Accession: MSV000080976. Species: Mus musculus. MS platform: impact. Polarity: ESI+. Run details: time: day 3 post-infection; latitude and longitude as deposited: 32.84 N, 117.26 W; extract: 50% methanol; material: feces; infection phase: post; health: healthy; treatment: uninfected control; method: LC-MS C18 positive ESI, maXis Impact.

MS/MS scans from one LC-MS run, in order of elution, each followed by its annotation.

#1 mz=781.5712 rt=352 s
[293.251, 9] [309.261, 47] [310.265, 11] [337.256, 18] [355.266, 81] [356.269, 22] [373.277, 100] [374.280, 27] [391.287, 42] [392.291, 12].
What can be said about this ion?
Ion formula C48H77O8+; adduct and structure open.

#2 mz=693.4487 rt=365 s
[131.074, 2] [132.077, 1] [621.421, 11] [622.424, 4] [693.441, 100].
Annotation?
Ion C33H66NaO13+, likely [M+Na]+ of C33H66O13; structure open. This ion alone may not settle the call.

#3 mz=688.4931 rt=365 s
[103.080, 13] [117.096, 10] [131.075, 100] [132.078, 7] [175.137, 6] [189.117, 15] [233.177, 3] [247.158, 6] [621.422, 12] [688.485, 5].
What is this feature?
Ion formula C33H70NO13+; adduct and structure open.

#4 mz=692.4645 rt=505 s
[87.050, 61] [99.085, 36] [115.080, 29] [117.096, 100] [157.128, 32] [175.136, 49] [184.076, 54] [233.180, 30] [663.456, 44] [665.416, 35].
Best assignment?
Precursor ion composition C39H67NO7P+; no structure assigned.
